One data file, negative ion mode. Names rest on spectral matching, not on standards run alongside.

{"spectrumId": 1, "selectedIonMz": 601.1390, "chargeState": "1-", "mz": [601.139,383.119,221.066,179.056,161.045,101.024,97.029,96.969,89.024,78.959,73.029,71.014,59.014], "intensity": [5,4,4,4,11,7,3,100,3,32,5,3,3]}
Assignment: C18H34O20P- fits the precursor and fragments; [M-H]- of C18H35O20P. Structure not assigned. It comes off at 0.9 min. Collision energy 35.
Fragment ions: 73.029 C3H5O2-; 78.959 O3P-; 96.969 H2O4P-; 101.024 C4H5O3-; 161.045 C6H9O5-; 179.056 C6H11O6-; 221.066 C8H13O7-; 383.119 C14H23O12-; 601.139 precursor

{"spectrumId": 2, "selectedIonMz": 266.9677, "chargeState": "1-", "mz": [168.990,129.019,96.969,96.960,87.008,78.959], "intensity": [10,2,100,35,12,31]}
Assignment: Likely formula C3H10O10P2 ([M-H]-, ion C3H9O10P2-). It comes off at 0.9 min. Collision energy 35.
Structure candidates for C3H10O10P2 [M-H]-, most likely first: (1,2-dihydroxy-3-phosphonooxypropyl) dihydrogen phosphate, O=P(O)(O)OCC(O)C(O)OP(=O)(O)O 0.24; O=P(O)(O)OCC(O)(O)COP(=O)(O)O (in silico) 0.07; not listed 0.69
Fragment ions: 78.959 O3P-; 87.008 C3H3O3-; 96.969 H2O4P-; 168.990 C3H6O6P- loss of H3PO4

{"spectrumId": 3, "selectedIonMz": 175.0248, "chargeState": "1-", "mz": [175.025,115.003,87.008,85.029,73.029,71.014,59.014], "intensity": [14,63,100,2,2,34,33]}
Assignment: [M-H]- of Ascorbic acid (C6H8O6); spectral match. O=C1OC(C(O)CO)C(O)=C1O Ambiguous: OCC(O)c1oc(O)c(O)c1O fits too. It comes off at 1.1 min. Collision energy 35.
Fragment ions: 59.014 C2H3O2-; 71.014 C3H3O2-; 73.029 C3H5O2-; 85.029 C4H5O2- loss of C2H2O4; 87.008 C3H3O3- loss of C3H4O3; 115.003 C4H3O4- loss of C2H4O2; 175.025 precursor

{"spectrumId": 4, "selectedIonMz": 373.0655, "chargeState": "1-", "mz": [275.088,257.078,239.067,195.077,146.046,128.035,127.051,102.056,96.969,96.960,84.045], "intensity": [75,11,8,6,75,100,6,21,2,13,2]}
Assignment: Level 4: C10H19N2O11P | [M-H]-. It comes off at 1.1 min. Collision energy 35.
Fragment ions: 102.056 C4H8NO2-; 127.051 C5H7N2O2-; 128.035 C5H6NO3-; 146.046 C5H8NO4-; 195.077 C9H11N2O3-; 275.088 C10H15N2O7- loss of H3PO4

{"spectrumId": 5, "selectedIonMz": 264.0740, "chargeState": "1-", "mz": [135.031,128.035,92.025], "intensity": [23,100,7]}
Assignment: The ion is C10H10N5O4-. Likely class: Carboxylic acids and derivatives. It comes off at 1.9 min. Collision energy 35.
Fragment ions: 92.025 C4H2N3-; 128.035 C5H6NO3-; 135.031 C5H3N4O-

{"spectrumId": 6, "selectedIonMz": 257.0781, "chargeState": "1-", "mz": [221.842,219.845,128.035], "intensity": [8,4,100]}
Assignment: The ion is C10H13N2O6-. It comes off at 1.9 min. Collision energy 35.
Fragment ions: 128.035 C5H6NO3-

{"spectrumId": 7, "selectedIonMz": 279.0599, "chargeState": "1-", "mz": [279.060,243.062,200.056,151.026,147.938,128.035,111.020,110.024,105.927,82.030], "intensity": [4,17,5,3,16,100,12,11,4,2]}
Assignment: The ion is C10H12N2NaO6-. Another ion of the same compound would help confirm this. It comes off at 2.0 min. Collision energy 35.
Fragment ions: 110.024 C5H4NO2-; 111.020 C4H3N2O2-; 128.035 C5H6NO3-; 200.056 C8H10NO5- loss of C2H2NNaO; 243.062 C9H11N2O6- loss of CHNa; 279.060 precursor

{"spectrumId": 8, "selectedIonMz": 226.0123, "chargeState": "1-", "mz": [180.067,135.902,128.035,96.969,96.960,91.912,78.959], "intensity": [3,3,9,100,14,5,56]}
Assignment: Likely formula C5H10NO7P ([M-H]-, ion C5H9NO7P-). Likely class: Carboxylic acids and derivatives. It comes off at 2.0 min. Collision energy 35.
Structure candidates for C5H10NO7P [M-H]-, most likely first: gamma-Glutamyl phosphate, NC(CCC(=O)OP(=O)(O)O)C(=O)O 0.29; not listed 0.71
Fragment ions: 78.959 O3P-; 96.969 H2O4P-; 128.035 C5H6NO3- loss of H3PO4

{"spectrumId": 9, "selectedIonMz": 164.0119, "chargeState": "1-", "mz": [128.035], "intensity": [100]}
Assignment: The ion is C5H7ClNO3-. It comes off at 2.0 min. Collision energy 35.
Structure candidates, most likely first: Pyroglutamic acid, O=C1CCC(C(=O)O)N1 as [M+Cl]- 0.28; 2-amino-5-chloro-5-oxopentanoic acid, NC(CCC(=O)Cl)C(=O)O as [M-H]- 0.14; 4-(carbonochloridoylamino)butanoic acid, O=C(O)CCCNC(=O)Cl as [M-H]- 0.06; 4-Oxoproline, O=C1CNC(C(=O)O)C1 as [M+Cl]- 0.03; not listed 0.49
Fragment ions: 128.035 C5H6NO3- loss of HCl

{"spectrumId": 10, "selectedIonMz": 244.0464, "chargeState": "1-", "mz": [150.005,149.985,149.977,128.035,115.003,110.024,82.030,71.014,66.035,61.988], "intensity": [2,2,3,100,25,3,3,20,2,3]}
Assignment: The ion is C9H10NO7-. It comes off at 2.1 min. Collision energy 35.
Fragment ions: 71.014 C3H3O2-; 115.003 C4H3O4-; 128.035 C5H6NO3-

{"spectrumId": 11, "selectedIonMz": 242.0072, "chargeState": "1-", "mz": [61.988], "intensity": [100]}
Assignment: Precursor ion composition C5H9NO8P-; no structure assigned. It comes off at 2.1 min. Collision energy 35.

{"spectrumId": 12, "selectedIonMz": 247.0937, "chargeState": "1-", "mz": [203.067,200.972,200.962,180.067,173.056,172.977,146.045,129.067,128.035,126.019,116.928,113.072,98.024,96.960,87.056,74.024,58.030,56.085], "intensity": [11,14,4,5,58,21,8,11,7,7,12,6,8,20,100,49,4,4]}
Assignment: The ion is C9H15N2O6-. Likely class: Carboxylic acids and derivatives. It comes off at 2.2 min. Collision energy 35.
Fragment ions: 58.030 C2H4NO-; 74.024 C2H4NO2-; 87.056 C3H7N2O-; 98.024 C4H4NO2-; 113.072 C5H9N2O-; 126.019 C5H4NO3-; 128.035 C5H6NO3-; 129.067 C5H9N2O2-; 146.045 C5H8NO4-; 173.056 C6H9N2O4- loss of C3H6O2; 203.067 C7H11N2O5- loss of C2H4O

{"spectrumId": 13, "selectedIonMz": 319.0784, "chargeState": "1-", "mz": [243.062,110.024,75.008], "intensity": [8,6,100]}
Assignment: Best ion formula, uncertain: C11H15N2O9-. It comes off at 2.6 min. Collision energy 35.
Fragment ions: 75.008 C2H3O3-; 110.024 C5H4NO2-; 243.062 C9H11N2O6- loss of C2H4O3

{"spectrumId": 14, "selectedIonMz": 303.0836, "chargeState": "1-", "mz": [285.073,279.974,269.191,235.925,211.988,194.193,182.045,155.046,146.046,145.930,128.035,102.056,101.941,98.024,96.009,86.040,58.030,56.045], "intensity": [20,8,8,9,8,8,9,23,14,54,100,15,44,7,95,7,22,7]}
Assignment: The ion is C11H15N2O8-. Likely class: Carboxylic acids and derivatives. It comes off at 3.0 min. Collision energy 35.
Fragment ions: 58.030 C2H4NO-; 96.009 C4H2NO2-; 98.024 C4H4NO2-; 102.056 C4H8NO2-; 128.035 C5H6NO3-; 146.046 C5H8NO4-; 155.046 C6H7N2O3-; 182.045 C8H8NO4-; 285.073 C11H13N2O7- loss of H2O

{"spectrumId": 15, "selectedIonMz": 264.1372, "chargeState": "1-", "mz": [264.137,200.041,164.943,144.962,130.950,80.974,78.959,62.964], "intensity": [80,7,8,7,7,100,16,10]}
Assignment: Likely formula C11H24NO4P ([M-H]-, ion C11H23NO4P-). It comes off at 3.4 min. Collision energy 35.
Structure candidates for C11H24NO4P [M-H]-, most likely first: CCCCCCCCCCNC(=O)P(=O)(O)O (in silico) 0.14; not listed 0.86
Fragment ions: 78.959 O3P-; 80.974 H2O3P-; 264.137 precursor

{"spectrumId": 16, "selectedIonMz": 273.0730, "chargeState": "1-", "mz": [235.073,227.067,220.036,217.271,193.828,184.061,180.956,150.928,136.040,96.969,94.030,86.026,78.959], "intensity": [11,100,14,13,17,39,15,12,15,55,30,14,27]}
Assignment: The ion is C10H13N2O7-. Likely class: Pyrimidine nucleosides. It comes off at 3.6 min. Collision energy 35.
Fragment ions: 94.030 C5H4NO-; 136.040 C7H6NO2-; 184.061 C8H10NO4- loss of C2H3NO3; 227.067 C9H11N2O5- loss of CH2O2

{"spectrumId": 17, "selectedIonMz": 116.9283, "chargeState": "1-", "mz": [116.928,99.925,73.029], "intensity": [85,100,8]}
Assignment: No confident match or formula. It comes off at 3.9 min. Collision energy 35.

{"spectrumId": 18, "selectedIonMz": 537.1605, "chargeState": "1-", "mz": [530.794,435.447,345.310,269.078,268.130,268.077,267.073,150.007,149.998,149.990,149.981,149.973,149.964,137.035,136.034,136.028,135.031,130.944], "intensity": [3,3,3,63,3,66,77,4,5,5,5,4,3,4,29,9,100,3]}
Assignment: Unknown. It comes off at 4.0 min. Collision energy 35.

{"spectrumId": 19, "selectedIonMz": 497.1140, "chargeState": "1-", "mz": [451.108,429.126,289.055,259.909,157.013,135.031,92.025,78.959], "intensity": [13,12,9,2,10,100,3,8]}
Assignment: The ion is C17H22N4NaO12-. Another ion of the same compound would help confirm this. It comes off at 4.1 min. Collision energy 35.
Fragment ions: 135.031 C5H3N4O-; 429.126 C16H21N4O10- loss of CHNaO2; 451.108 C16H20N4NaO10- loss of CH2O2

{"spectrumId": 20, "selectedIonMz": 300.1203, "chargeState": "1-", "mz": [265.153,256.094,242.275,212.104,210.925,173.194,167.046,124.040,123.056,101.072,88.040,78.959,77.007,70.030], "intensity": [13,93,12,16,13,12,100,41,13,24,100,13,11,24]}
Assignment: Likely formula C12H19N3O6 ([M-H]-, ion C12H18N3O6-). It comes off at 4.2 min. Collision energy 35.
Structure candidates for C12H19N3O6 [M-H]-, most likely first: CC(NC(=O)C(NC(=O)C1CCC(=O)N1)C(C)O)C(=O)O (in silico) 0.13; not listed 0.87
Fragment ions: 70.030 C3H4NO-; 88.040 C3H6NO2-; 101.072 C4H9N2O-; 123.056 C6H7N2O-; 124.040 C6H6NO2-; 167.046 C7H7N2O3-; 212.104 C9H14N3O3- loss of C3H4O3; 256.094 C10H14N3O5- loss of C2H4O

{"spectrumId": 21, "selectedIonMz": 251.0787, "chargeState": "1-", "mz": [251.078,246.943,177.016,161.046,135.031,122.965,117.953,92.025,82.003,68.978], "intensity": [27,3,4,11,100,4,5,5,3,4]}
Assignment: The ion is C10H11N4O4-. Likely class: Purine nucleosides. It comes off at 4.2 min. Collision energy 35.
Fragment ions: 92.025 C4H2N3-; 135.031 C5H3N4O-; 161.046 C7H5N4O- loss of C3H6O3; 251.078 precursor

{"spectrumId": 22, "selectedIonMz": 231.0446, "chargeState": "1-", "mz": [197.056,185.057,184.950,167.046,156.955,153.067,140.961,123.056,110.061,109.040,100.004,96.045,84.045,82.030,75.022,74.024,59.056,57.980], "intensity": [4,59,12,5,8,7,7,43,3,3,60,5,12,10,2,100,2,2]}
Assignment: Likely formula C8H12N2O4S ([M-H]-, ion C8H11N2O4S-). It comes off at 4.2 min. Collision energy 35.
Structure candidates for C8H12N2O4S [M-H]-, most likely first: 2-[(3-acetyl-1,3-thiazolidine-4-carbonyl)amino]acetic acid, CC(=O)N1CSCC1C(=O)NCC(=O)O 0.47; O=C(O)CNC(=O)CC(=O)C1CSCN1 (in silico) 0.05; not listed 0.48
Fragment ions: 74.024 C2H4NO2-; 82.030 C4H4NO-; 84.045 C4H6NO-; 96.045 C5H6NO-; 100.004 C3H2NO3-; 123.056 C6H7N2O-; 153.067 C7H9N2O2- loss of CH2O2S; 167.046 C7H7N2O3- loss of CH4OS; 185.057 C7H9N2O4- loss of CH2S; 197.056 C8H9N2O4- loss of H2S

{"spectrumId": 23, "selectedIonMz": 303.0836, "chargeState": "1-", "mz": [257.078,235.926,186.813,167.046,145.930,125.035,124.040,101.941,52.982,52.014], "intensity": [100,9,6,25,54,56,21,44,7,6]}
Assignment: The ion is C11H15N2O8-. It comes off at 4.2 min. Collision energy 35.
Fragment ions: 124.040 C6H6NO2-; 125.035 C5H5N2O2-; 167.046 C7H7N2O3-; 257.078 C10H13N2O6- loss of CH2O2

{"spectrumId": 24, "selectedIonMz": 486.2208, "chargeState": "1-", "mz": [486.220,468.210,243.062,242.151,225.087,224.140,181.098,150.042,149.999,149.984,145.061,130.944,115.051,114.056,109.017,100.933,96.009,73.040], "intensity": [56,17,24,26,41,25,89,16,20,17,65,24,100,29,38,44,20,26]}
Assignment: The ion is C20H32N5O9-. It comes off at 4.3 min. Collision energy 35.
Fragment ions: 73.040 C2H5N2O-; 96.009 C4H2NO2-; 109.017 C5H3NO2-•; 114.056 C5H8NO2-; 115.051 C4H7N2O2-; 145.061 C5H9N2O3-; 150.042 C5H4N5O-; 181.098 C9H13N2O2-; 224.140 C11H18N3O2-; 225.087 C10H13N2O4-; 242.151 C11H20N3O3-; 243.062 C9H11N2O6-; 468.210 C20H30N5O8- loss of H2O; 486.220 precursor

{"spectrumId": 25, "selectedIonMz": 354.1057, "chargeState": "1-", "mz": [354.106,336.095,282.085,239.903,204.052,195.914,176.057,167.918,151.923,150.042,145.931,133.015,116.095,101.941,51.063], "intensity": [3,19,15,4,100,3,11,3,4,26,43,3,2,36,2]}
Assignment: The ion is C13H16N5O7-. It comes off at 4.3 min. Collision energy 35.
Fragment ions: 150.042 C5H4N5O-; 176.057 C7H6N5O-; 204.052 C8H6N5O2-; 282.085 C10H12N5O5- loss of C3H4O2; 336.095 C13H14N5O6- loss of H2O; 354.106 precursor

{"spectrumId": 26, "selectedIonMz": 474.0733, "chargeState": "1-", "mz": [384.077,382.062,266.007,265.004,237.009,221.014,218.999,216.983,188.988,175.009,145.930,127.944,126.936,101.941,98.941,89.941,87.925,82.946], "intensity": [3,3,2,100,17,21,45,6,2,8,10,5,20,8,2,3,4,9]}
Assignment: Not annotated. It comes off at 4.4 min. Collision energy 35.

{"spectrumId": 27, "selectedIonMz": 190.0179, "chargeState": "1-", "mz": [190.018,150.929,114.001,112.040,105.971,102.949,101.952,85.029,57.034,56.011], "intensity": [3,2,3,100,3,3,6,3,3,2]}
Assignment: Likely formula C6H9NO4S ([M-H]-, ion C6H8NO4S-). It comes off at 4.4 min. Collision energy 35.
Structure candidates for C6H9NO4S [M-H]-, most likely first: 2-methyl-1,3-thiazolidine-2,4-dicarboxylic acid, CC1(C(=O)O)NC(C(=O)O)CS1 0.14; 2-(2-oxopropanoylamino)-3-sulfanylpropanoic acid, CC(=O)C(=O)NC(CS)C(=O)O (in silico) 0.04; not listed 0.82
Fragment ions: 112.040 C5H6NO2- loss of CH2O2S; 190.018 precursor

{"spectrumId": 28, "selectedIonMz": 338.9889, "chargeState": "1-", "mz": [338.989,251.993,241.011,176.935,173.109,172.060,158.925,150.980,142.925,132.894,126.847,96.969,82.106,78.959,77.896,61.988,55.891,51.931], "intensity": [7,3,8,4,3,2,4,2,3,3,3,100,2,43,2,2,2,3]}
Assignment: Neutral formula C6H14O12P2 ([M-H]-); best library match Fosfructose, SMILES O=P(O)(O)OCC1OC(O)(COP(=O)(O)O)C(O)C1O. Could also be Fructose 1,6-biphosphate (O=C(C(O)COP(=O)(O)O)C(O)C(O)COP(=O)(O)O). It comes off at 4.4 min. Collision energy 35.
Fragment ions: 78.959 O3P-; 96.969 H2O4P-; 150.980 C3H4O5P-; 241.011 C6H10O8P- loss of H3PO4; 338.989 precursor

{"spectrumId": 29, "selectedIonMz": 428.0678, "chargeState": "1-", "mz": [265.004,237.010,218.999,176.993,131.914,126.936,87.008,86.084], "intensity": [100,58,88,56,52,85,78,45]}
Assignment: Unassigned. It comes off at 4.4 min. Collision energy 35.

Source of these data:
Source: Homo sapiens
MS platform: Thermo Fusion Tribrid Orbitrap
Material: colon biopsy
Clinical group: ulcerative colitis
Treatment: before FMT-AID
Sample metadata: factor: Pre-FMT; chromatography: Reversed phase; ACQUITY UPLC CSH C18 (100 x 1 mm, 1.7 um); sample source: Biopsy
Project: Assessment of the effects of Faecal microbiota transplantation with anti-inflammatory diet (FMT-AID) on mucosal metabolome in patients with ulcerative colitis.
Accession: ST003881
